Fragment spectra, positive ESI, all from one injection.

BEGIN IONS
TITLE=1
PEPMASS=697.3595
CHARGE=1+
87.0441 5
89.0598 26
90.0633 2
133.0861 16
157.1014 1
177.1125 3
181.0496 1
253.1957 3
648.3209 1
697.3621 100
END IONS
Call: Ion C30H58NaO16+, likely [M+Na]+ of C30H58O16; structure open. This ion alone may not settle the call. Confidence 0.91. Observed at 2.2 min.
Peaks: 87.0441 C4H7O2+; 89.0598 C4H9O2+; 133.0861 C6H13O3+; 157.1014 C12H13+; 177.1125 C8H17O4+; 181.0496 C9H9O4+; 253.1957 C19H25+; 697.3621 precursor

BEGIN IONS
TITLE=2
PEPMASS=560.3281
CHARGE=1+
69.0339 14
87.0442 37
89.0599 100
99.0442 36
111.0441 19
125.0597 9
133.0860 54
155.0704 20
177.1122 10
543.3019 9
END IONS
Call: Ion C24H50NO13+, likely [M+NH4]+ of C24H46O13; structure open. Confidence 0.98. Observed at 2.0 min.
Peaks: 69.0339 C4H5O+; 87.0442 C4H7O2+; 89.0599 C4H9O2+; 99.0442 C5H7O2+; 111.0441 C6H7O2+; 125.0597 C7H9O2+; 133.0860 C6H13O3+; 155.0704 C8H11O3+; 177.1122 C8H17O4+; 543.3019 C24H47O13+ loss of NH3

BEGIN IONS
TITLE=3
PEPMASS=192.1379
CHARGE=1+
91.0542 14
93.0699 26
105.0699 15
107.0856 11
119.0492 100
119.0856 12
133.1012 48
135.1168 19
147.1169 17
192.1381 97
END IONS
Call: The ion is C12H18NO+. Likely class: Benzene and substituted derivatives. Confidence 1.00. Observed at 3.1 min.
Peaks: 91.0542 C7H7+; 93.0699 C7H9+ loss of C5H9NO; 105.0699 C8H9+ loss of C4H9NO; 107.0856 C8H11+ loss of C4H7NO; 119.0492 C8H7O+ loss of C4H11N; 119.0856 C9H11+ loss of C3H7NO; 133.1012 C10H13+ loss of C2H5NO; 135.1168 C10H15+ loss of C2H3NO; 147.1169 C11H15+ loss of CH3NO; 192.1381 precursor

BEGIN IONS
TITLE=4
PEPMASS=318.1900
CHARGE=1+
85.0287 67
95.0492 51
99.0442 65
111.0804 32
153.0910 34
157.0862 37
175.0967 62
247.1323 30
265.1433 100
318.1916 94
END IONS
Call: [M+H]+ of CAR 8:1;O2, C15H27NO6 (rule-based lipid annotation). The places of the oxygens and of any double bond are not determined. Observed at 1.8 min.
Peaks: 85.0287 C4H5O2+; 95.0492 C6H7O+; 99.0442 C5H7O2+; 111.0804 C7H11O+; 153.0910 C9H13O2+; 157.0862 C8H13O3+; 175.0967 C8H15O4+; 247.1323 C15H19O3+ loss of H9NO3; 265.1433 C15H21O4+ loss of 2 H2O + NH3; 318.1916 precursor

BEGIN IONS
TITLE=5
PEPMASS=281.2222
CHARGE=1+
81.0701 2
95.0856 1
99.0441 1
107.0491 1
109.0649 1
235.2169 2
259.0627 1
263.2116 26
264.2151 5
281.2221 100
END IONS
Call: Ion C16H29N2O2+, likely [M+H]+ of C16H28N2O2; structure open. Confidence 0.90. Observed at 2.6 min.
Peaks: 81.0701 C6H9+; 99.0441 C5H7O2+; 109.0649 C7H9O+; 235.2169 C15H27N2+ loss of CH2O2; 263.2116 C16H27N2O+ loss of H2O; 281.2221 precursor

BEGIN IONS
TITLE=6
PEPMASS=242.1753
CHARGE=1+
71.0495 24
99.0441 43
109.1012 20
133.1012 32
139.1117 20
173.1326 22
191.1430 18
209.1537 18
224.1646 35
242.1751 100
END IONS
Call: Ion C13H24NO3+, likely [M+H]+ of C13H23NO3; structure open. Confidence 0.78. Observed at 2.7 min.
Peaks: 71.0495 C4H7O+; 99.0441 C5H7O2+; 109.1012 C8H13+; 133.1012 C10H13+; 139.1117 C9H15O+; 224.1646 C13H22NO2+ loss of H2O; 242.1751 precursor

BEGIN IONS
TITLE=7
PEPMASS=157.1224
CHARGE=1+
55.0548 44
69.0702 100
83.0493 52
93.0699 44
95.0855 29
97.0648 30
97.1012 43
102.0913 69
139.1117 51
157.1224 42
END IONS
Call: Ion C9H17O2+, likely [M+H]+ of C9H16O2; structure open. Confidence 0.96. Observed at 3.2 min.
Peaks: 55.0548 C4H7+; 69.0702 C5H9+ loss of C4H8O2; 83.0493 C5H7O+ loss of C4H10O; 93.0699 C7H9+ loss of C2H8O2; 95.0855 C7H11+ loss of C2H6O2; 97.0648 C6H9O+ loss of C3H8O; 97.1012 C7H13+ loss of C2H4O2; 139.1117 C9H15O+ loss of H2O; 157.1224 precursor

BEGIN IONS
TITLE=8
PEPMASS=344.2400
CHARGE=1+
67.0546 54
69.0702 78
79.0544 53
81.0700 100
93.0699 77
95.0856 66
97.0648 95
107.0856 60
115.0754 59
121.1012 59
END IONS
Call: Ion C18H34NO5+, likely [M+NH4]+ of C18H30O5; structure open. Confidence 0.93. Observed at 3.1 min.
Peaks: 67.0546 C5H7+; 69.0702 C5H9+; 79.0544 C6H7+; 81.0700 C6H9+; 93.0699 C7H9+; 95.0856 C7H11+; 97.0648 C6H9O+; 107.0856 C8H11+; 115.0754 C6H11O2+; 121.1012 C9H13+

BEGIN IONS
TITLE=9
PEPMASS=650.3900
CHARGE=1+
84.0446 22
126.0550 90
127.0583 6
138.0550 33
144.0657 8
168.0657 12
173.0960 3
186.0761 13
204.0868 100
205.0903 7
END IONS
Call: The ion is C35H56NO10+. Confidence 0.94. Observed at 3.0 min.
Peaks: 84.0446 C4H6NO+; 126.0550 C6H8NO2+; 138.0550 C7H8NO2+; 144.0657 C6H10NO3+; 168.0657 C8H10NO3+; 186.0761 C8H12NO4+; 204.0868 C8H14NO5+

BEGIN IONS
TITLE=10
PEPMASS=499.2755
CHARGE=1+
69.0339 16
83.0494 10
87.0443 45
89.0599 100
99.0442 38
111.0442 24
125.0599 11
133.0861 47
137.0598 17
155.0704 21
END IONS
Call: Ion C22H43O12+, likely [M+H]+ of C22H42O12; structure open. Confidence 0.92. Observed at 1.9 min.
Peaks: 69.0339 C4H5O+; 83.0494 C5H7O+; 87.0443 C4H7O2+; 89.0599 C4H9O2+; 99.0442 C5H7O2+; 111.0442 C6H7O2+; 125.0599 C7H9O2+; 133.0861 C6H13O3+; 137.0598 C8H9O2+; 155.0704 C8H11O3+
Chance of each structure for C22H42O12 [M+H]+: OCCOCCOCCOCCOC1COC2C(OCCOCCOCCOCCO)COC12 (43%); O=C(CCCCC(=O)OCCOCCOCCOCCO)OCCOCCOCCOCCO (11%); none of these (46%)

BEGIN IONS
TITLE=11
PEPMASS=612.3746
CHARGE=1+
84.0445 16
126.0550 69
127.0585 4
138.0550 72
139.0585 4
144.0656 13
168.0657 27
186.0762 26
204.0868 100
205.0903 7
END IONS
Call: Ion C32H54NO10+, likely [M+H]+ of C32H53NO10; structure open. Likely class: Steroids and steroid derivatives. Confidence 0.99. Observed at 2.8 min.
Peaks: 84.0445 C4H6NO+; 126.0550 C6H8NO2+; 138.0550 C7H8NO2+; 144.0656 C6H10NO3+; 168.0657 C8H10NO3+; 186.0762 C8H12NO4+; 204.0868 C8H14NO5+
Chance of each structure for C32H53NO10 [M+H]+: CC(=O)NC1C(OC2CCC3(C)C(C2)C(O)C(O)C2C4CCC(C(C)CCC(=O)O)C4(C)CCC23)OC(CO)C(O)C1O (17%); CC(=O)NC1C(OC2CCC3(C)C(C2)CC(O)C2C3CC(O)C3(C)C(C(C)CCC(=O)O)CCC23)OC(CO)C(O)C1O (11%); CC(=O)NC1C(OC2C(O)C3C4CCC(C(C)CCC(=O)O)C4(C)CCC3C3(C)CCC(O)CC23)OC(CO)C(O)C1O (in silico) (6%); none of these (66%)

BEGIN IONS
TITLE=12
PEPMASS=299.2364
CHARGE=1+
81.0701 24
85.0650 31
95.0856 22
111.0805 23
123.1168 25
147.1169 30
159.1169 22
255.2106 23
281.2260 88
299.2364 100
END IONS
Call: The ion is C21H31O+. Likely class: Steroids and steroid derivatives. Confidence 1.00. Observed at 2.9 min.
Peaks: 81.0701 C6H9+; 85.0650 C5H9O+; 95.0856 C7H11+; 111.0805 C7H11O+; 123.1168 C9H15+; 147.1169 C11H15+; 159.1169 C12H15+; 255.2106 C19H27+ loss of C2H4O; 281.2260 C21H29+ loss of H2O; 299.2364 precursor

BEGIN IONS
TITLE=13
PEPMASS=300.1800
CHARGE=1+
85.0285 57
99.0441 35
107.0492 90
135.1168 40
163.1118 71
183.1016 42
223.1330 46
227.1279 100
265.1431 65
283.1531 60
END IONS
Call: Lipid: CAR 8:2;O (C15H25NO5, [M+H]+). Observed at 2.5 min.
Peaks: 85.0285 C4H5O2+; 99.0441 C5H7O2+; 107.0492 C7H7O+; 135.1168 C10H15+; 163.1118 C11H15O+; 183.1016 C10H15O3+; 223.1330 C13H19O3+ loss of C2H7NO2; 227.1279 C12H19O4+ loss of C3H7NO; 265.1431 C15H21O4+ loss of H2O + NH3; 283.1531 C15H23O5+ loss of NH3

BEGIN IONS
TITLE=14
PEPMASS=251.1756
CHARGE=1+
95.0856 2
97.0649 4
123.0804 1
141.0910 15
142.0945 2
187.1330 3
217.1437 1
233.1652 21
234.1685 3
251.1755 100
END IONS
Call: Ion formula probably C14H23N2O2+. Confidence 0.88. Observed at 2.0 min.
Peaks: 95.0856 C7H11+; 97.0649 C6H9O+; 123.0804 C8H11O+; 141.0910 C8H13O2+; 233.1652 C14H21N2O+ loss of H2O; 251.1755 precursor

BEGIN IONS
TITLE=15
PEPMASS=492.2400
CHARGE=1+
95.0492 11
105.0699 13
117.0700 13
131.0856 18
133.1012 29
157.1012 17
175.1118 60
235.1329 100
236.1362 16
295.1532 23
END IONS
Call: Ion C22H38NO11+, likely [M+NH4]+ of C22H34O11; structure open. Confidence 0.97. Observed at 3.1 min.
Peaks: 95.0492 C6H7O+; 105.0699 C8H9+; 117.0700 C9H9+; 131.0856 C10H11+; 133.1012 C10H13+; 157.1012 C12H13+; 175.1118 C12H15O+; 235.1329 C14H19O3+; 295.1532 C16H23O5+

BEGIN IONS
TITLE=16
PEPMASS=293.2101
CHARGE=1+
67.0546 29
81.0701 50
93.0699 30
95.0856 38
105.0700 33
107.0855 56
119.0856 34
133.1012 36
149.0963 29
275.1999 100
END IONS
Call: FA 18:2;O3, C18H32O5, [M+H-2H2O]+ (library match). Compound class: fatty acid. Observed at 2.8 min.
Peaks: 67.0546 C5H7+; 81.0701 C6H9+; 93.0699 C7H9+; 95.0856 C7H11+; 105.0700 C8H9+; 107.0855 C8H11+; 119.0856 C9H11+; 133.1012 C10H13+; 149.0963 C10H13O+; 275.1999 C18H27O2+ loss of H2O

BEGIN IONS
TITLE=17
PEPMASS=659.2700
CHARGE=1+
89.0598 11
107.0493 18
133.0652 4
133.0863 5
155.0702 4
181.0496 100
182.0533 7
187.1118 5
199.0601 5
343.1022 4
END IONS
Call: The ion is C34H43O13+. Confidence 0.91. Observed at 2.6 min.
Peaks: 89.0598 C4H9O2+; 107.0493 C7H7O+; 133.0652 C9H9O+; 133.0863 C6H13O3+; 155.0702 C8H11O3+; 181.0496 C9H9O4+; 187.1118 C13H15O+; 199.0601 C9H11O5+

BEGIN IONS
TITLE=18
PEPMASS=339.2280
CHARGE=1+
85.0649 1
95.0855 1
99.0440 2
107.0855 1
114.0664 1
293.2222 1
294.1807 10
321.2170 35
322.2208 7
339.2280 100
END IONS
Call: Formula C18H30N2O4 ([M+H]+), rings plus double bonds: 5. No structure assigned. Observed at 2.4 min.
Peaks: 99.0440 C5H7O2+; 293.2222 C17H29N2O2+ loss of CH2O2; 294.1807 C17H26O4+•; 321.2170 C18H29N2O3+ loss of H2O; 339.2280 precursor

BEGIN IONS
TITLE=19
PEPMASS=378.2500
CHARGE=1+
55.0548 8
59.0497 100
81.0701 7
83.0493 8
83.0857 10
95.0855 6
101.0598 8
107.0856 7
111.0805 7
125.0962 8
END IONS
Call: Ion C18H36NO7+, likely [M+NH4]+ of C18H32O7; structure open. Confidence 0.97. Observed at 2.6 min.
Peaks: 55.0548 C4H7+; 59.0497 C3H7O+; 81.0701 C6H9+; 83.0493 C5H7O+; 83.0857 C6H11+; 95.0855 C7H11+; 101.0598 C5H9O2+; 107.0856 C8H11+; 111.0805 C7H11O+; 125.0962 C8H13O+

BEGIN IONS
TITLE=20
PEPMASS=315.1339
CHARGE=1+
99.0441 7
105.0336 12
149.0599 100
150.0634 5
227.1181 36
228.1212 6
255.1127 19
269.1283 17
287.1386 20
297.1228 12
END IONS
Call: Ion C17H19N2O4+, likely [M+H]+ of C17H18N2O4; structure open. Confidence 0.76. Observed at 2.6 min.
Peaks: 99.0441 C5H7O2+; 105.0336 C7H5O+; 149.0599 C9H9O2+; 227.1181 C14H15N2O+ loss of C3H4O3; 255.1127 C15H15N2O2+ loss of C2H4O2; 269.1283 C16H17N2O2+ loss of CH2O2; 287.1386 C16H19N2O3+ loss of CO; 297.1228 C17H17N2O3+ loss of H2O

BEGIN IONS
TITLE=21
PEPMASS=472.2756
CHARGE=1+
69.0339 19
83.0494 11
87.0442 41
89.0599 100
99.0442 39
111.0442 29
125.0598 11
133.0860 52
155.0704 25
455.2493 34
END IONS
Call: Ion C20H42NO11+, likely [M+NH4]+ of C20H38O11; structure open. Confidence 0.97. Observed at 1.9 min.
Peaks: 69.0339 C4H5O+; 83.0494 C5H7O+; 87.0442 C4H7O2+; 89.0599 C4H9O2+; 99.0442 C5H7O2+; 111.0442 C6H7O2+; 125.0598 C7H9O2+; 133.0860 C6H13O3+; 155.0704 C8H11O3+; 455.2493 C20H39O11+ loss of NH3
Chance of each structure for C20H38O11 [M+NH4]+: OCCOCCOCCOCCOC1COC2C(OCCOCCOCCO)COC12 (in silico) (12%); OCCOCCOCCOCCOC=COC=COCCOCCOCCOCCO (in silico) (3%); none of these (85%)

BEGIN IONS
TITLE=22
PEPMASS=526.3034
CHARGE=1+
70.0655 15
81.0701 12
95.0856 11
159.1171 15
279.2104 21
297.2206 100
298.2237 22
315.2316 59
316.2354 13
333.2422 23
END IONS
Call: Ion C27H44NO9+, likely [M+NH4]+ of C27H40O9; structure open. Likely class: Steroids and steroid derivatives. Confidence 0.97. Observed at 2.8 min.
Peaks: 81.0701 C6H9+; 95.0856 C7H11+; 159.1171 C12H15+; 279.2104 C21H27+; 297.2206 C21H29O+; 315.2316 C21H31O2+; 333.2422 C21H33O3+

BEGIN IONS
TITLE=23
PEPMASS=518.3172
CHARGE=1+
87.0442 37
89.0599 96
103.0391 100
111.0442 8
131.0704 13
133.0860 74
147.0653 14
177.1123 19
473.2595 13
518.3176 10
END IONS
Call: Ion C22H48NO12+, likely [M+NH4]+ of C22H44O12; structure open. Likely class: Carboxylic acids and derivatives. Confidence 0.92. Observed at 2.0 min.
Peaks: 87.0442 C4H7O2+; 89.0599 C4H9O2+; 103.0391 C4H7O3+; 111.0442 C6H7O2+; 131.0704 C6H11O3+; 133.0860 C6H13O3+; 147.0653 C6H11O4+; 177.1123 C8H17O4+; 473.2595 C20H41O12+ loss of C2H7N; 518.3176 precursor
Chance of each structure for C22H44O12 [M+NH4]+: CCOC(=O)COCCOCCOCCOCCOCCOCCOCCOCCOCCO (in silico) (20%); COC(=O)CCOCCOCCOCCOCCOCCOCCOCCOCCOCCO (3%); none of these (77%)

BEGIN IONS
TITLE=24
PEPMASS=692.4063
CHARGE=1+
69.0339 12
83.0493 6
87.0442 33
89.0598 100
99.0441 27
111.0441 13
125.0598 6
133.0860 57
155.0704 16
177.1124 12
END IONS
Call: Ion C30H62NO16+, likely [M+NH4]+ of C30H58O16; structure open. Confidence 0.98. Observed at 2.1 min.
Peaks: 69.0339 C4H5O+; 83.0493 C5H7O+; 87.0442 C4H7O2+; 89.0598 C4H9O2+; 99.0441 C5H7O2+; 111.0441 C6H7O2+; 125.0598 C7H9O2+; 133.0860 C6H13O3+; 155.0704 C8H11O3+; 177.1124 C8H17O4+

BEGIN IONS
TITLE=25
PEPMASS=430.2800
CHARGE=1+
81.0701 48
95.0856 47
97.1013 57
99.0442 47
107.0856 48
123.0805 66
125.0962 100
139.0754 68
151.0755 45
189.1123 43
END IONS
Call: The ion is C22H40NO7+. Confidence 0.98. Observed at 2.7 min.
Peaks: 81.0701 C6H9+; 95.0856 C7H11+; 97.1013 C7H13+; 99.0442 C5H7O2+; 107.0856 C8H11+; 123.0805 C8H11O+; 125.0962 C8H13O+; 139.0754 C8H11O2+; 151.0755 C9H11O2+; 189.1123 C9H17O4+

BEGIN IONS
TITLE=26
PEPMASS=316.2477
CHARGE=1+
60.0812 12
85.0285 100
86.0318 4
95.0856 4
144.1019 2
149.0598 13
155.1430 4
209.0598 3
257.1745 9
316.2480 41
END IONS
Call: [M+H]+ of CAR 10:0, C17H33NO4; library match, given at the level the spectrum supports. The spectrum gives chain length, not branching or attachment site. Class: acylcarnitine. Observed at 3.1 min.
Peaks: 60.0812 C3H10N+; 85.0285 C4H5O2+; 95.0856 C7H11+; 144.1019 C7H14NO2+; 155.1430 C10H19O+; 257.1745 C14H25O4+ loss of C3H9N; 316.2480 precursor

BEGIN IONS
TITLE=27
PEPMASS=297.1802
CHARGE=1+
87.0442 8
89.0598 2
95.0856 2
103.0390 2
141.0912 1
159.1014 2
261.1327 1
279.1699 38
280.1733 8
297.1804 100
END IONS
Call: Ion C15H25N2O4+, likely [M+H]+ of C15H24N2O4; structure open. Confidence 0.90. Observed at 1.8 min.
Peaks: 87.0442 C4H7O2+; 95.0856 C7H11+; 103.0390 C4H7O3+; 159.1014 C8H15O3+; 279.1699 C15H23N2O3+ loss of H2O; 297.1804 precursor

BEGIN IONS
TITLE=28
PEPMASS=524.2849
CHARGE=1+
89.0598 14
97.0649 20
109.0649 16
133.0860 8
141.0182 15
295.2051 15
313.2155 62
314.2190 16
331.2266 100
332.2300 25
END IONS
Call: Ion C27H42NO9+, likely [M+NH4]+ of C27H38O9; structure open. Likely class: Steroids and steroid derivatives. Confidence 0.98. Observed at 2.6 min.
Peaks: 89.0598 C4H9O2+; 97.0649 C6H9O+; 109.0649 C7H9O+; 133.0860 C6H13O3+; 141.0182 C6H5O4+; 295.2051 C21H27O+; 313.2155 C21H29O2+; 331.2266 C21H31O3+
Chance of each structure for C27H38O9 [M+NH4]+: 11-Hydroxyprogesterone 11-glucuronide, CC(=O)C1CCC2C3CCC4=CC(=O)CCC4(C)C3C(OC3OC(C(=O)O)C(O)C(O)C3O)CC12C (43%); none of these (57%)

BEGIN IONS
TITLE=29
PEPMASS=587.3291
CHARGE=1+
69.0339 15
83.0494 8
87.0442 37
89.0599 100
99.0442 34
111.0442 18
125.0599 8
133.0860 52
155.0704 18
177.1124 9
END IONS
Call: The ion is C26H51O14+. Confidence 0.97. Observed at 2.1 min.
Peaks: 69.0339 C4H5O+; 83.0494 C5H7O+; 87.0442 C4H7O2+; 89.0599 C4H9O2+; 99.0442 C5H7O2+; 111.0442 C6H7O2+; 125.0599 C7H9O2+; 133.0860 C6H13O3+; 155.0704 C8H11O3+; 177.1124 C8H17O4+

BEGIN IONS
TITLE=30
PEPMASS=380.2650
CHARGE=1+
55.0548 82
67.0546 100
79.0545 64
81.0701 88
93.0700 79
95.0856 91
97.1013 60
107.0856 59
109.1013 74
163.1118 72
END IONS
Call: Ion C18H38NO7+, likely [M+NH4]+ of C18H34O7; structure open. Confidence 0.94. Observed at 3.2 min.
Peaks: 55.0548 C4H7+; 67.0546 C5H7+; 79.0545 C6H7+; 81.0701 C6H9+; 93.0700 C7H9+; 95.0856 C7H11+; 97.1013 C7H13+; 107.0856 C8H11+; 109.1013 C8H13+; 163.1118 C11H15O+

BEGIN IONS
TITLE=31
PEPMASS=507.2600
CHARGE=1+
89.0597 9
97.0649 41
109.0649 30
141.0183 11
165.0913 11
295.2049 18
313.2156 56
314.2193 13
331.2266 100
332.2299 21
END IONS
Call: Ion C27H39O9+, likely [M+H]+ of C27H38O9; structure open. Likely class: Steroids and steroid derivatives. Confidence 0.94. Observed at 2.7 min.
Peaks: 89.0597 C4H9O2+; 97.0649 C6H9O+; 109.0649 C7H9O+; 141.0183 C6H5O4+; 165.0913 C10H13O2+; 295.2049 C21H27O+; 313.2156 C21H29O2+; 331.2266 C21H31O3+
Chance of each structure for C27H38O9 [M+H]+: 11-Hydroxyprogesterone 11-glucuronide, CC(=O)C1CCC2C3CCC4=CC(=O)CCC4(C)C3C(OC3OC(C(=O)O)C(O)C(O)C3O)CC12C (26%); none of these (74%)

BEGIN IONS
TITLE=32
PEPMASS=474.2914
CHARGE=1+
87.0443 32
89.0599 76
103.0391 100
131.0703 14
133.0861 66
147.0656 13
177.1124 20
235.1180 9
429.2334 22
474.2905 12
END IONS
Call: Ion C20H44NO11+, likely [M+NH4]+ of C20H40O11; structure open. Confidence 0.98. Observed at 1.9 min.
Peaks: 87.0443 C4H7O2+; 89.0599 C4H9O2+; 103.0391 C4H7O3+; 131.0703 C6H11O3+; 133.0861 C6H13O3+; 147.0656 C6H11O4+; 177.1124 C8H17O4+; 235.1180 C10H19O6+; 429.2334 C18H37O11+ loss of C2H7N; 474.2905 precursor
Chance of each structure for C20H40O11 [M+NH4]+: CCOC(=O)COCCOCCOCCOCCOCCOCCOCCOCCO (in silico) (19%); none of these (81%)

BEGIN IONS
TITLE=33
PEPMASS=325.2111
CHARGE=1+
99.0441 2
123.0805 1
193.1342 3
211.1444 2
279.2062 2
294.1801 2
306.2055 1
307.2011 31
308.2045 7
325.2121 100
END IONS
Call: Ion formula probably C17H29N2O4+. Confidence 0.72. Observed at 2.3 min.
Peaks: 99.0441 C5H7O2+; 123.0805 C8H11O+; 193.1342 C11H17N2O+; 211.1444 C11H19N2O2+; 279.2062 C16H27N2O2+ loss of CH2O2; 307.2011 C17H27N2O3+ loss of H2O; 325.2121 precursor

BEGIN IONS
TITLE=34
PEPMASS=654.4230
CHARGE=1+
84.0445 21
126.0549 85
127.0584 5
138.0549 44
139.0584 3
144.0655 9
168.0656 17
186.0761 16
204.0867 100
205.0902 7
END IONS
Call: The ion is C35H60NO10+. Confidence 0.94. Observed at 3.2 min.
Peaks: 84.0445 C4H6NO+; 126.0549 C6H8NO2+; 138.0549 C7H8NO2+; 144.0655 C6H10NO3+; 168.0656 C8H10NO3+; 186.0761 C8H12NO4+; 204.0867 C8H14NO5+

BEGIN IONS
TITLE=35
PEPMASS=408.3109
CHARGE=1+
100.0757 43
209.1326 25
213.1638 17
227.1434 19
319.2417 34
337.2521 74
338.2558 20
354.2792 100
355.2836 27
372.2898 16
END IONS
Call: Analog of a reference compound (CC(CCC(=O)OCCN)C1CCC2C3C(O)CC4CC(O)CCC4(C)C3CC(O)C12C); mass difference -44.0262, -C2H4O. Ion C24H42NO4+, neutral C24H41NO4. Treat the relationship as a lead only. Observed at 3.0 min.
Peaks: 100.0757 C5H10NO+; 209.1326 C16H17+; 213.1638 C16H21+; 319.2417 C24H31+ loss of H11NO4; 337.2521 C24H33O+ loss of H9NO3; 354.2792 C24H36NO+ loss of 3 H2O; 372.2898 C24H38NO2+ loss of 2 H2O

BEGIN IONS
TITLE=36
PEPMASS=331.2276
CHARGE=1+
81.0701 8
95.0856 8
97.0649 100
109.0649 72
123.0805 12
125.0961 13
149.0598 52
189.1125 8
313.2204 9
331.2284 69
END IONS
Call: The ion is C21H31O3+. Likely class: Steroids and steroid derivatives. Confidence 1.00. Observed at 2.6 min.
Peaks: 81.0701 C6H9+; 95.0856 C7H11+; 97.0649 C6H9O+; 109.0649 C7H9O+; 123.0805 C8H11O+; 125.0961 C8H13O+; 149.0598 C9H9O2+; 331.2284 precursor

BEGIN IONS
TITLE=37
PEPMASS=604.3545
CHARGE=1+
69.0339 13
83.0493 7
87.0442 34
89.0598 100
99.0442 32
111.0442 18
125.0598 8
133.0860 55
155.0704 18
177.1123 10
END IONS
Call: Ion C26H54NO14+, likely [M+NH4]+ of C26H50O14; structure open. Confidence 0.96. Observed at 2.0 min.
Peaks: 69.0339 C4H5O+; 83.0493 C5H7O+; 87.0442 C4H7O2+; 89.0598 C4H9O2+; 99.0442 C5H7O2+; 111.0442 C6H7O2+; 125.0598 C7H9O2+; 133.0860 C6H13O3+; 155.0704 C8H11O3+; 177.1123 C8H17O4+

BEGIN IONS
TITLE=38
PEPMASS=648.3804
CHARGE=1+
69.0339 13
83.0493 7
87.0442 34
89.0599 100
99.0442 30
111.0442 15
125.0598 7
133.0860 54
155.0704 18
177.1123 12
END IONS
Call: Ion C28H58NO15+, likely [M+NH4]+ of C28H54O15; structure open. Confidence 0.96. Observed at 2.1 min.
Peaks: 69.0339 C4H5O+; 83.0493 C5H7O+; 87.0442 C4H7O2+; 89.0599 C4H9O2+; 99.0442 C5H7O2+; 111.0442 C6H7O2+; 125.0598 C7H9O2+; 133.0860 C6H13O3+; 155.0704 C8H11O3+; 177.1123 C8H17O4+
Chance of each structure for C28H54O15 [M+NH4]+: OCCOCCOCCOCCOCCOCCOC1COC2C(OCCOCCOCCOCCOCCO)COC12 (in silico) (14%); none of these (86%)

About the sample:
Organism: Homo sapiens
Instrument: Q Exactive
Extract: ethanol-water (9:1)
Time: day 5
Material: feces
Method: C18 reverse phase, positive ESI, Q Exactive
